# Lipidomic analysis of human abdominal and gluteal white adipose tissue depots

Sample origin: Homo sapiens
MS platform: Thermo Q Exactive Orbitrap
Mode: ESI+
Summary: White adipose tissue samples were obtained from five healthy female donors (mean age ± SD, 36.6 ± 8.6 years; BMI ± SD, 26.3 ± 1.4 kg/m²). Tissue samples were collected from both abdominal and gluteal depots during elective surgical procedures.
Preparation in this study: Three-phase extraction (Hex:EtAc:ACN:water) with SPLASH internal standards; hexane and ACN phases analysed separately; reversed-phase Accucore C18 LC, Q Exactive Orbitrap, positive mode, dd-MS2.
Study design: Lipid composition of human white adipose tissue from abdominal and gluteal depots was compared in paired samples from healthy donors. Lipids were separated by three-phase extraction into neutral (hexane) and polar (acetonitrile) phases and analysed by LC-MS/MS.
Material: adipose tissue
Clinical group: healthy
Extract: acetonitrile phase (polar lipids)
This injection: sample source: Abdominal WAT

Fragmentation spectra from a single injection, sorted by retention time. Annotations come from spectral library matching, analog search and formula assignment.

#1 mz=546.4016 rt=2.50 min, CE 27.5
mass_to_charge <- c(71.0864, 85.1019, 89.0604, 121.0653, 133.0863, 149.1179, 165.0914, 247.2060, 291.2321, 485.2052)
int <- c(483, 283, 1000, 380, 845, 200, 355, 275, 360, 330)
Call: Likely formula C29H52O8 ([M+NH4]+, ion C29H56NO8+). Confidence 0.95.
Assigned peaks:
291.2321: C19H31O2+
247.2060: C17H27O+
165.0914: C10H13O2+
149.1179: C7H17O3+
121.0653: C8H9O+
85.1019: C6H13+
71.0864: C5H11+
Possible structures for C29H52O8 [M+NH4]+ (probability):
49% CCCCCCCCCc1ccc(OCCOCCOCCOCCOCCOCCOCCO)cc1
6% CCCCCCC(C)(C)c1ccc(OCCOCCOCCOCCOCCOCCOCCO)cc1
5% CCC(C)CCC(CC)c1ccc(OCCOCCOCCOCCOCCOCCOCCO)cc1
3% CC(C)CCCCCCc1ccc(OCCOCCOCCOCCOCCOCCOCCO)cc1
37% other

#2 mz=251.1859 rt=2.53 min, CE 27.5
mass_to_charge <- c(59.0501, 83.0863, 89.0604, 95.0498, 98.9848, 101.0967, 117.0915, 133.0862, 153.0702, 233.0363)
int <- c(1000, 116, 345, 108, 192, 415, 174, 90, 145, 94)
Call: Likely formula C12H26O5 ([M+H]+, ion C12H27O5+). Confidence 0.97.
Assigned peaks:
133.0862: C6H13O3+ (loss of C6H14O2)
117.0915: C6H13O2+ (loss of C6H14O3)
101.0967: C6H13O+ (loss of C6H14O4)
95.0498: C6H7O+ (loss of C6H20O4)
89.0604: C4H9O2+ (loss of C8H18O3)
83.0863: C6H11+ (loss of C6H16O5)
59.0501: C3H7O+ (loss of C9H20O4)

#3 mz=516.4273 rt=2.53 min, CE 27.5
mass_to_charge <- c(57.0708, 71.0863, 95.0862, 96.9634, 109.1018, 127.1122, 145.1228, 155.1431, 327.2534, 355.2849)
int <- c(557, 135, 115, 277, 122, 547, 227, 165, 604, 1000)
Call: Likely formula C29H54O6 ([M+NH4]+, ion C29H58NO6+). Confidence 0.98.
Assigned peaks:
355.2849: C21H39O4+ (loss of C8H19NO2)
327.2534: C19H35O4+ (loss of C10H23NO2)
155.1431: C10H19O+
145.1228: C8H17O2+
127.1122: C8H15O+
109.1018: C8H13+
95.0862: C7H11+
71.0863: C5H11+
57.0708: C4H9+

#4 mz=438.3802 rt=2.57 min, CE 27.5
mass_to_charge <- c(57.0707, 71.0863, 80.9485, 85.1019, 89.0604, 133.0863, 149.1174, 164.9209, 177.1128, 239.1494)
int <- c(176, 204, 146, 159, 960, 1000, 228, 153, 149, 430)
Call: Likely formula C23H48O6 ([M+NH4]+, ion C23H52NO6+). Likely class: Organooxygen compounds. Confidence 0.92.
Assigned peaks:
239.1494: C10H23O6+ (loss of C13H29N)
149.1174: C7H17O3+
85.1019: C6H13+
71.0863: C5H11+
57.0707: C4H9+
Possible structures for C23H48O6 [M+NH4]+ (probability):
30% 2-[2-[2-[2-(2-tridecoxyethoxy)ethoxy]ethoxy]ethoxy]ethanol, CCCCCCCCCCCCCOCCOCCOCCOCCOCCO
7% CCCCCCCCCCCC(C)OCCOCCOCCOCCOCCO (in silico)
63% other

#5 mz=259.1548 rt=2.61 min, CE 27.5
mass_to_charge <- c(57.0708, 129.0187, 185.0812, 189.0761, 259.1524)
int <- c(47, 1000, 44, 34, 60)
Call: Likely formula C13H22O5 ([M+H]+, ion C13H23O5+). Confidence 0.97.
Assigned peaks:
259.1524: precursor
185.0812: C9H13O4+ (loss of C4H10O)
129.0187: C5H5O4+ (loss of C8H18O)
57.0708: C4H9+
Possible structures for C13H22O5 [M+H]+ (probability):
9% bis(2-methylpropyl) 3-oxopentanedioate, CC(C)COC(=O)CC(=O)CC(=O)OCC(C)C
8% dibutyl 3-oxopentanedioate, CCCCOC(=O)CC(=O)CC(=O)OCCCC
6% dibutyl 2-acetylpropanedioate, CCCCOC(=O)C(C(C)=O)C(=O)OCCCC
5% bis(2-methylpropyl) 2-acetylpropanedioate, CC(=O)C(C(=O)OCC(C)C)C(=O)OCC(C)C
72% other

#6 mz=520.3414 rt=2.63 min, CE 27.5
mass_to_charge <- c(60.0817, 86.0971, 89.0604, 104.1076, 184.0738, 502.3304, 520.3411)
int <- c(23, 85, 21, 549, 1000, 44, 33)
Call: Lipid: LPC 18:2 (C26H50NO7P, [M+H]+).
Assigned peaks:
520.3411: precursor
502.3304: C26H49NO6P+ (loss of H2O)
184.0738: C5H15NO4P+
104.1076: C5H14NO+
86.0971: C5H12N+

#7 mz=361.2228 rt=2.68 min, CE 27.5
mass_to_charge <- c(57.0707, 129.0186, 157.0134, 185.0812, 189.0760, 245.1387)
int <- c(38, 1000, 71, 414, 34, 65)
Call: C18H32O7, seen as [M+H]+. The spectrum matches Tributyl citrate, CCCCOC(=O)CC(O)(CC(=O)OCCCC)C(=O)OCCCC (MSI level 2). No standard was run, so an isomer is possible.
Assigned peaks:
185.0812: C9H13O4+ (loss of C9H20O3)
157.0134: C6H5O5+
129.0186: C5H5O4+
57.0707: C4H9+

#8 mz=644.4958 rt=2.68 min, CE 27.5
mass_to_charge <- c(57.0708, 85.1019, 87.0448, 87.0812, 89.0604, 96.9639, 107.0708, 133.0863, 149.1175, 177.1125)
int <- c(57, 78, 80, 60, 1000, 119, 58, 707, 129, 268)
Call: Ion formula C32H70NO11+; adduct and structure open. Likely class: Organooxygen compounds. Confidence 0.95.
Assigned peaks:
177.1125: C8H17O4+
149.1175: C7H17O3+
133.0863: C6H13O3+
107.0708: C4H11O3+
89.0604: C4H9O2+
87.0812: C5H11O+
87.0448: C4H7O2+
85.1019: C6H13+
57.0708: C4H9+

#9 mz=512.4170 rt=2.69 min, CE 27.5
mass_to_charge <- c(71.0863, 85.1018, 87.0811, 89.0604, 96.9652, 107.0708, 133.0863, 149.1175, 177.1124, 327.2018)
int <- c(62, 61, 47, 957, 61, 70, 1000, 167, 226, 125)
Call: Likely formula C26H54O8 ([M+NH4]+, ion C26H58NO8+). Confidence 0.95.
Assigned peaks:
327.2018: C14H31O8+ (loss of C12H27N)
177.1124: C8H17O4+
149.1175: C7H17O3+
133.0863: C6H13O3+
107.0708: C4H11O3+
89.0604: C4H9O2+
87.0811: C5H11O+
85.1018: C6H13+
71.0863: C5H11+
Possible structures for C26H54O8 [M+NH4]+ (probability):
17% Dodecylheptaglycol, CCCCCCCCCCCCOCCOCCOCCOCCOCCOCCOCCO
4% CCCCCCCCCCC(C)OCCOCCOCCOCCOCCOCCOCCO (in silico)
79% other

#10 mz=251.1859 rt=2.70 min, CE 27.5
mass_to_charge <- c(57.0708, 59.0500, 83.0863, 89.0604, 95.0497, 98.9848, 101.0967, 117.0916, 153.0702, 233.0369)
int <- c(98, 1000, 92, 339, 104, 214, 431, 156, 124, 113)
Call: Likely formula C12H26O5 ([M+H]+, ion C12H27O5+). Confidence 0.98.
Assigned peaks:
117.0916: C6H13O2+ (loss of C6H14O3)
101.0967: C6H13O+ (loss of C6H14O4)
95.0497: C6H7O+ (loss of C6H20O4)
89.0604: C4H9O2+ (loss of C8H18O3)
83.0863: C6H11+ (loss of C6H16O5)
59.0500: C3H7O+ (loss of C9H20O4)
57.0708: C4H9+ (loss of C8H18O5)

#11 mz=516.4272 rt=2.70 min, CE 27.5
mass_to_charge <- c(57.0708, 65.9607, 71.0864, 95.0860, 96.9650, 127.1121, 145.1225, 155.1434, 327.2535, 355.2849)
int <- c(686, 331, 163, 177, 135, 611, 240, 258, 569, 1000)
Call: Likely formula C29H54O6 ([M+NH4]+, ion C29H58NO6+). Likely class: Glycerolipids. Confidence 0.98.
Assigned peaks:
355.2849: C21H39O4+ (loss of C8H19NO2)
327.2535: C19H35O4+ (loss of C10H23NO2)
155.1434: C10H19O+
145.1225: C8H17O2+
127.1121: C8H15O+
95.0860: C7H11+
71.0864: C5H11+
57.0708: C4H9+

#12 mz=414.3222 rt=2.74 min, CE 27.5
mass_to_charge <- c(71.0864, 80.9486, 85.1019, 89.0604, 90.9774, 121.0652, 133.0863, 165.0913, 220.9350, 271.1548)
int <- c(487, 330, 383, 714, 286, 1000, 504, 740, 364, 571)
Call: Likely formula C23H40O5 ([M+NH4]+, ion C23H44NO5+). Confidence 0.94.
Assigned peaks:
271.1548: C14H23O5+ (loss of C9H21N)
165.0913: C10H13O2+
121.0652: C8H9O+
85.1019: C6H13+
71.0864: C5H11+
Possible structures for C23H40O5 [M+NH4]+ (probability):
30% CCCCCCC(C)(C)c1ccc(OCCOCCOCCOCCO)cc1
19% nonoxynol 4, CCCCCCCCCc1ccc(OCCOCCOCCOCCO)cc1
51% other

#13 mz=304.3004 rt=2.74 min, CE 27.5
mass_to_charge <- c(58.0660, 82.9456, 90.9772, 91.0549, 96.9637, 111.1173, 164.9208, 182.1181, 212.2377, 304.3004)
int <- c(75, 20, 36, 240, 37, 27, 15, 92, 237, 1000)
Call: [M]+ of C21H38N: Benzododecinium, CCCCCCCCCCCC[N+](C)(C)Cc1ccccc1, or an isomer much like it. Confidence 0.98.
Assigned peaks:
304.3004: precursor
212.2377: C14H30N+ (loss of C7H8)
111.1173: C8H15+ (loss of C13H23N)
91.0549: C7H7+
58.0660: C3H8N+
Possible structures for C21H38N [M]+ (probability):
98% Benzododecinium, CCCCCCCCCCCC[N+](C)(C)Cc1ccccc1
2% other

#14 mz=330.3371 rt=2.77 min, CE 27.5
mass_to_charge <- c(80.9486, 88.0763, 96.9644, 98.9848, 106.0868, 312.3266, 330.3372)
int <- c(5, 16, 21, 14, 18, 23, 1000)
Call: Ion formula C20H44NO2+; adduct and structure open. Confidence 0.99.
Assigned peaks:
330.3372: precursor
312.3266: C20H42NO+ (loss of H2O)

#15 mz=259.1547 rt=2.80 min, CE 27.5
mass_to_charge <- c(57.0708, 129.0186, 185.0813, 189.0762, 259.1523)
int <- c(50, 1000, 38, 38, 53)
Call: Likely formula C13H22O5 ([M+H]+, ion C13H23O5+). Confidence 0.97.
Assigned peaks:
259.1523: precursor
129.0186: C5H5O4+ (loss of C8H18O)
57.0708: C4H9+
Possible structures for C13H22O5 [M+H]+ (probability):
9% bis(2-methylpropyl) 3-oxopentanedioate, CC(C)COC(=O)CC(=O)CC(=O)OCC(C)C
8% dibutyl 3-oxopentanedioate, CCCCOC(=O)CC(=O)CC(=O)OCCCC
6% dibutyl 2-acetylpropanedioate, CCCCOC(=O)C(C(C)=O)C(=O)OCCCC
5% bis(2-methylpropyl) 2-acetylpropanedioate, CC(=O)C(C(=O)OCC(C)C)C(=O)OCC(C)C
72% other

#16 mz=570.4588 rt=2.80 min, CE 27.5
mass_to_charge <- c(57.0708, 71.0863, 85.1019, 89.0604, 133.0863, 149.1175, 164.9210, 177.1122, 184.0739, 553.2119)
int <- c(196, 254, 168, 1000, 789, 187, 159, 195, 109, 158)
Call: Likely formula C29H60O9 ([M+NH4]+, ion C29H64NO9+). Confidence 0.91.
Assigned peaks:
184.0739: C9H12O4+•
177.1122: C8H17O4+
149.1175: C7H17O3+
133.0863: C6H13O3+
89.0604: C4H9O2+
85.1019: C6H13+
71.0863: C5H11+
57.0708: C4H9+
Possible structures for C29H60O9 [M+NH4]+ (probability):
12% CCCCCCCCCCCCCOCCOCCOCCOCCOCCOCCOCCOCCO
10% CCCCCCCCCCCC(C)OCCOCCOCCOCCOCCOCCOCCOCCO
5% CCCCCCCCCCOCCOCCOCCOCCOCCOCCOCCOCCOC(C)C
3% CC(C)CCCCCCCCCCOCCOCCOCCOCCOCCOCCOCCOCCO
70% other

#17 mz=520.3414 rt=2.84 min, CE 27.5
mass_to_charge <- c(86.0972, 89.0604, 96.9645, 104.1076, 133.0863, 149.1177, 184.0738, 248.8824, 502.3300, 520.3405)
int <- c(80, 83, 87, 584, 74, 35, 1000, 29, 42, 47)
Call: [M+H]+ of LPC 18:2, C26H50NO7P (rule-based lipid annotation). The chain is known only by its carbons and double bonds.
Assigned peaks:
520.3405: precursor
502.3300: C26H49NO6P+ (loss of H2O)
184.0738: C5H15NO4P+
104.1076: C5H14NO+
86.0972: C5H12N+

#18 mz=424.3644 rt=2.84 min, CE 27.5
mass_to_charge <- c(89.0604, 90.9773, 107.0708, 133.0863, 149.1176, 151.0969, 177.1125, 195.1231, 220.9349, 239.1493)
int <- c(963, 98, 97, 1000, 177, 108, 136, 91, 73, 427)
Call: [M+NH4]+ of C22H46O6: Laureth-5, CCCCCCCCCCCCOCCOCCOCCOCCOCCO, or an isomer much like it. Confidence 0.91.
Assigned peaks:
239.1493: C10H23O6+ (loss of C12H27N)
195.1231: C8H19O5+
151.0969: C6H15O4+
149.1176: C7H17O3+
107.0708: C4H11O3+
Possible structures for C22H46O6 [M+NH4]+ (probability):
31% Laureth-5, CCCCCCCCCCCCOCCOCCOCCOCCOCCO
11% CCCCCCCCCCC(C)OCCOCCOCCOCCOCCO
58% other

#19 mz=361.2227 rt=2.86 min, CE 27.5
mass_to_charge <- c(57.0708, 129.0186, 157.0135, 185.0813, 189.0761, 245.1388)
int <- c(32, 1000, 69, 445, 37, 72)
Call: [M+H]+ of Tributyl citrate (C18H32O7); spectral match. O(CCCC)C(=O)CC(O)(CC(=O)OCCCC)C(=O)OCCCC.
Assigned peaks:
185.0813: C9H13O4+ (loss of C9H20O3)
157.0135: C6H5O5+
129.0186: C5H5O4+
57.0708: C4H9+

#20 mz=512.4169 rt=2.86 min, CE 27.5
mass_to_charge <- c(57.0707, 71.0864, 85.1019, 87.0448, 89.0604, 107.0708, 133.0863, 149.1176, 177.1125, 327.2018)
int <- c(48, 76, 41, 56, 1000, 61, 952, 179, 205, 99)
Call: Likely formula C26H54O8 ([M+NH4]+, ion C26H58NO8+). Confidence 0.94.
Assigned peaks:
327.2018: C14H31O8+ (loss of C12H27N)
177.1125: C8H17O4+
149.1176: C7H17O3+
133.0863: C6H13O3+
107.0708: C4H11O3+
89.0604: C4H9O2+
87.0448: C4H7O2+
85.1019: C6H13+
71.0864: C5H11+
57.0707: C4H9+
Possible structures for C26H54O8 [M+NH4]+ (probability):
17% Dodecylheptaglycol, CCCCCCCCCCCCOCCOCCOCCOCCOCCOCCOCCO
4% CCCCCCCCCCC(C)OCCOCCOCCOCCOCCOCCOCCO (in silico)
79% other

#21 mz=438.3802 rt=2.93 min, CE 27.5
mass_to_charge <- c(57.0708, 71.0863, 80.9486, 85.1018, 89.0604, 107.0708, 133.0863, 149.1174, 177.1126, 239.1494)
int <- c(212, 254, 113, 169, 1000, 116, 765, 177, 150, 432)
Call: Likely formula C23H48O6 ([M+NH4]+, ion C23H52NO6+). Confidence 0.92.
Assigned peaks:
239.1494: C10H23O6+ (loss of C13H29N)
149.1174: C7H17O3+
107.0708: C4H11O3+
85.1018: C6H13+
71.0863: C5H11+
57.0708: C4H9+
Possible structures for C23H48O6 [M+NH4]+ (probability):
30% 2-[2-[2-[2-(2-tridecoxyethoxy)ethoxy]ethoxy]ethoxy]ethanol, CCCCCCCCCCCCCOCCOCCOCCOCCOCCO
7% CCCCCCCCCCCC(C)OCCOCCOCCOCCOCCO (in silico)
63% other

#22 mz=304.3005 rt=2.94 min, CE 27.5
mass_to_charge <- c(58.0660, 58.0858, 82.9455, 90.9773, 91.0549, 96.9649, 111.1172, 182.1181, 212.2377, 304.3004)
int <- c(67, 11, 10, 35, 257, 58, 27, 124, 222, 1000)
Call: [M]+ of C21H38N: Benzododecinium, CCCCCCCCCCCC[N+](C)(C)Cc1ccccc1, or an isomer much like it. Likely class: Benzene and substituted derivatives. Confidence 0.99.
Assigned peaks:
304.3004: precursor
212.2377: C14H30N+ (loss of C7H8)
111.1172: C8H15+ (loss of C13H23N)
91.0549: C7H7+
58.0660: C3H8N+
Possible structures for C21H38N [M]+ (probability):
99% Benzododecinium, CCCCCCCCCCCC[N+](C)(C)Cc1ccccc1
1% other

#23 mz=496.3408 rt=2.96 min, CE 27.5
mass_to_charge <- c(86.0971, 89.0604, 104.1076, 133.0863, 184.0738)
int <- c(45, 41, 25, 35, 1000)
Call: Fragments are those of a lysophosphatidylcholine. Mass fits LPC 16:0, C24H50NO7P, as [M+H]+. The spectrum gives chain length, not branching or attachment site.
Assigned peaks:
184.0738: C5H15NO4P+
86.0971: C5H12N+

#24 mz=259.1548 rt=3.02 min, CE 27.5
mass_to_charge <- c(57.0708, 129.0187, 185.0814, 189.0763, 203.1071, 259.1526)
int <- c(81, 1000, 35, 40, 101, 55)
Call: Likely formula C13H22O5 ([M+H]+, ion C13H23O5+). Confidence 0.96.
Assigned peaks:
259.1526: precursor
189.0763: C8H13O5+ (loss of C5H10)
129.0187: C5H5O4+ (loss of C8H18O)
57.0708: C4H9+
Possible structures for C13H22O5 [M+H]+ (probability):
9% bis(2-methylpropyl) 3-oxopentanedioate, CC(C)COC(=O)CC(=O)CC(=O)OCC(C)C
8% dibutyl 3-oxopentanedioate, CCCCOC(=O)CC(=O)CC(=O)OCCCC
6% dibutyl 2-acetylpropanedioate, CCCCOC(=O)C(C(C)=O)C(=O)OCCCC
5% bis(2-methylpropyl) 2-acetylpropanedioate, CC(=O)C(C(=O)OCC(C)C)C(=O)OCC(C)C
72% other

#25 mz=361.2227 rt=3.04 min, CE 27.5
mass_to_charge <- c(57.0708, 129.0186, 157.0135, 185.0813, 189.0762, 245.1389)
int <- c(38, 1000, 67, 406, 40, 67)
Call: Neutral formula C18H32O7 ([M+H]+); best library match Tributyl citrate, SMILES C(=O)(CC(O)(CC(=O)OCCCC)C(=O)OCCCC)OCCCC. Stereochemistry is not determined.
Assigned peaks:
185.0813: C9H13O4+ (loss of C9H20O3)
157.0135: C6H5O5+
129.0186: C5H5O4+
57.0708: C4H9+

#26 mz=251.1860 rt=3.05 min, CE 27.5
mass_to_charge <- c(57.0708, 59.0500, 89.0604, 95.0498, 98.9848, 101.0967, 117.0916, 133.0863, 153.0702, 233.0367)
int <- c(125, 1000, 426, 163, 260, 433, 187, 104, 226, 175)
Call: Likely formula C12H26O5 ([M+H]+, ion C12H27O5+). Confidence 0.97.
Assigned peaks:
133.0863: C6H13O3+ (loss of C6H14O2)
117.0916: C6H13O2+ (loss of C6H14O3)
101.0967: C6H13O+ (loss of C6H14O4)
95.0498: C6H7O+ (loss of C6H20O4)
89.0604: C4H9O2+ (loss of C8H18O3)
59.0500: C3H7O+ (loss of C9H20O4)
57.0708: C4H9+ (loss of C8H18O5)

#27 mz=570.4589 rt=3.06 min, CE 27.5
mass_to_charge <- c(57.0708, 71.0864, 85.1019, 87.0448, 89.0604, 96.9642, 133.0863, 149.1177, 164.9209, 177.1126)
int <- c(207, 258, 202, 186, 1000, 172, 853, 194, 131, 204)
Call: Likely formula C29H60O9 ([M+NH4]+, ion C29H64NO9+). Likely class: Organooxygen compounds. Confidence 0.91.
Assigned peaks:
177.1126: C8H17O4+
149.1177: C7H17O3+
133.0863: C6H13O3+
89.0604: C4H9O2+
87.0448: C4H7O2+
85.1019: C6H13+
71.0864: C5H11+
57.0708: C4H9+
Possible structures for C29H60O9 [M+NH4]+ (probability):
12% CCCCCCCCCCCCCOCCOCCOCCOCCOCCOCCOCCOCCO
10% CCCCCCCCCCCC(C)OCCOCCOCCOCCOCCOCCOCCOCCO
5% CCCCCCCCCCOCCOCCOCCOCCOCCOCCOCCOCCOC(C)C
3% CC(C)CCCCCCCCCCOCCOCCOCCOCCOCCOCCOCCOCCO
70% other

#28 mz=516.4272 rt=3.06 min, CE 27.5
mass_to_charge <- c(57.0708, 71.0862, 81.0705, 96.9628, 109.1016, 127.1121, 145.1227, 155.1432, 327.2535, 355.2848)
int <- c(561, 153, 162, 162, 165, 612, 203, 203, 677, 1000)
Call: Ion formula C29H58NO6+; adduct and structure open. Likely class: Glycerolipids. Confidence 1.00.
Assigned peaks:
355.2848: C21H39O4+ (loss of C8H19NO2)
327.2535: C19H35O4+ (loss of C10H23NO2)
155.1432: C10H19O+
145.1227: C8H17O2+
127.1121: C8H15O+
109.1016: C8H13+
81.0705: C6H9+
71.0862: C5H11+
57.0708: C4H9+

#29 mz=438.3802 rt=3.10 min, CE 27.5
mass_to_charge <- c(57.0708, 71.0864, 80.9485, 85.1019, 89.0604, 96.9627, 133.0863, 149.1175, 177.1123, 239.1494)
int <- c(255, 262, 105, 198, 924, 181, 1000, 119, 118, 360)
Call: Likely formula C23H48O6 ([M+NH4]+, ion C23H52NO6+). Confidence 0.93.
Assigned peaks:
239.1494: C10H23O6+ (loss of C13H29N)
149.1175: C7H17O3+
85.1019: C6H13+
71.0864: C5H11+
57.0708: C4H9+
Possible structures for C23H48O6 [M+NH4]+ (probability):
30% 2-[2-[2-[2-(2-tridecoxyethoxy)ethoxy]ethoxy]ethoxy]ethanol, CCCCCCCCCCCCCOCCOCCOCCOCCOCCO
7% CCCCCCCCCCCC(C)OCCOCCOCCOCCOCCO (in silico)
63% other

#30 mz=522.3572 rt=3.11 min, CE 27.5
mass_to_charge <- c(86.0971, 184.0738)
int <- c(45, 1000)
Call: Ion formula C26H53NO7P+; adduct and structure open. Confidence 1.00.
Assigned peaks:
184.0738: C5H15NO4P+
86.0971: C5H12N+

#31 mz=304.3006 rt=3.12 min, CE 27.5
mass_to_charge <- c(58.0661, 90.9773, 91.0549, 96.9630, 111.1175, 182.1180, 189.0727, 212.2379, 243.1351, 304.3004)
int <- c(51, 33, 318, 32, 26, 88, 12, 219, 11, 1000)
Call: [M]+ of C21H38N: Benzododecinium, CCCCCCCCCCCC[N+](C)(C)Cc1ccccc1, or an isomer much like it. Confidence 0.98.
Assigned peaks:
304.3004: precursor
212.2379: C14H30N+ (loss of C7H8)
111.1175: C8H15+ (loss of C13H23N)
91.0549: C7H7+
58.0661: C3H8N+
Possible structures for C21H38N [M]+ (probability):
98% Benzododecinium, CCCCCCCCCCCC[N+](C)(C)Cc1ccccc1
2% other

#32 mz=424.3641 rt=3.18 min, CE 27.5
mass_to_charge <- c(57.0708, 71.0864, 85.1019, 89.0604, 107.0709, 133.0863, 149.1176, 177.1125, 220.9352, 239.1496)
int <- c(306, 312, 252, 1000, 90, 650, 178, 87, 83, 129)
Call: [M+NH4]+ of C22H46O6: Laureth-5, CCCCCCCCCCCCOCCOCCOCCOCCOCCO, or an isomer much like it. Confidence 0.92.
Assigned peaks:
239.1496: C10H23O6+ (loss of C12H27N)
149.1176: C7H17O3+
107.0709: C4H11O3+
85.1019: C6H13+
71.0864: C5H11+
57.0708: C4H9+
Possible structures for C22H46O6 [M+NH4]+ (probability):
35% Laureth-5, CCCCCCCCCCCCOCCOCCOCCOCCOCCO
7% CCCCCC(C)CCCCCOCCOCCOCCOCCOCCO
6% CCCCCCCCC(C)CCOCCOCCOCCOCCOCCO
3% CCCCCCC(C)CCCCOCCOCCOCCOCCOCCO
49% other

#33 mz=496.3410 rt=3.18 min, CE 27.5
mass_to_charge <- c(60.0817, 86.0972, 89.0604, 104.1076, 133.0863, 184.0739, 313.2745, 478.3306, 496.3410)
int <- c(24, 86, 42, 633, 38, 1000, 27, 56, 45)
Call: Level 3: LPC 16:0 | C24H50NO7P | [M+H]+. The spectrum gives chain length, not branching or attachment site.
Assigned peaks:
496.3410: precursor
478.3306: C24H49NO6P+ (loss of H2O)
184.0739: C5H15NO4P+
104.1076: C5H14NO+
86.0972: C5H12N+

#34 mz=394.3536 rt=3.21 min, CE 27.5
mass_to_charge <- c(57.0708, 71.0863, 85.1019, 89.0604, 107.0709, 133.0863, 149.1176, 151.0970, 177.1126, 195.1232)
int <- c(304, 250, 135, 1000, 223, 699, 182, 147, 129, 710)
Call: Likely formula C21H44O5 ([M+NH4]+, ion C21H48NO5+). Confidence 0.95.
Assigned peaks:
195.1232: C8H19O5+ (loss of C13H29N)
151.0970: C6H15O4+
149.1176: C7H17O3+
107.0709: C4H11O3+
85.1019: C6H13+
71.0863: C5H11+
57.0708: C4H9+
Possible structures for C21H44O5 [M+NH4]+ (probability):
30% 2-[2-[2-(2-tridecoxyethoxy)ethoxy]ethoxy]ethanol, CCCCCCCCCCCCCOCCOCCOCCOCCO
5% 2-[2-[2-[2-(11-methyldodecoxy)ethoxy]ethoxy]ethoxy]ethanol, CC(C)CCCCCCCCCCOCCOCCOCCOCCO
65% other

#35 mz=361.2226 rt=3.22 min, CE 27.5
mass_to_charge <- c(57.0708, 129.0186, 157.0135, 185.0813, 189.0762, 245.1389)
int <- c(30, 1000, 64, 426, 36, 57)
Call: Tributyl citrate, C18H32O7, [M+H]+, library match (level 2). SMILES CCCCOC(=O)CC(O)(CC(=O)OCCCC)C(=O)OCCCC.
Assigned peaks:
185.0813: C9H13O4+ (loss of C9H20O3)
157.0135: C6H5O5+
129.0186: C5H5O4+
57.0708: C4H9+

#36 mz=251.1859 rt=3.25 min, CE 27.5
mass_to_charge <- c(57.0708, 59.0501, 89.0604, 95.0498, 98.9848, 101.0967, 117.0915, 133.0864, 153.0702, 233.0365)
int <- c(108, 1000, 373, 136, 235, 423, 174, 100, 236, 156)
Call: Likely formula C12H26O5 ([M+H]+, ion C12H27O5+). Confidence 0.96.
Assigned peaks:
133.0864: C6H13O3+ (loss of C6H14O2)
117.0915: C6H13O2+ (loss of C6H14O3)
101.0967: C6H13O+ (loss of C6H14O4)
95.0498: C6H7O+ (loss of C6H20O4)
89.0604: C4H9O2+ (loss of C8H18O3)
59.0501: C3H7O+ (loss of C9H20O4)
57.0708: C4H9+ (loss of C8H18O5)

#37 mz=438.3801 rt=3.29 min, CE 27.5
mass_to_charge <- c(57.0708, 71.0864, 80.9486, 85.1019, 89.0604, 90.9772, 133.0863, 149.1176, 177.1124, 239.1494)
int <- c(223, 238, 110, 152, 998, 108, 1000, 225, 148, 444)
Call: Likely formula C23H48O6 ([M+NH4]+, ion C23H52NO6+). Confidence 0.93.
Assigned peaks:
239.1494: C10H23O6+ (loss of C13H29N)
149.1176: C7H17O3+
85.1019: C6H13+
71.0864: C5H11+
57.0708: C4H9+
Possible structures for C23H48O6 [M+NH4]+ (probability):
30% 2-[2-[2-[2-(2-tridecoxyethoxy)ethoxy]ethoxy]ethoxy]ethanol, CCCCCCCCCCCCCOCCOCCOCCOCCOCCO
7% CCCCCCCCCCCC(C)OCCOCCOCCOCCOCCO (in silico)
63% other

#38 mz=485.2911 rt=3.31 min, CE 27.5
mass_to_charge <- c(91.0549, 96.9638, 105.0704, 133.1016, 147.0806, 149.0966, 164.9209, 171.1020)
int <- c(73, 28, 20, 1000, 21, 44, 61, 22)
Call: [M+H]+ of C29H40O6; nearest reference CCCc1ccc(C2OC(C(O)CO)C3OC(c4ccc(CCC)cc4)OC(CCC)C3O2)cc1, or a close isomer.
Assigned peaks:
149.0966: C10H13O+
147.0806: C10H11O+
133.1016: C10H13+
105.0704: C8H9+
91.0549: C7H7+
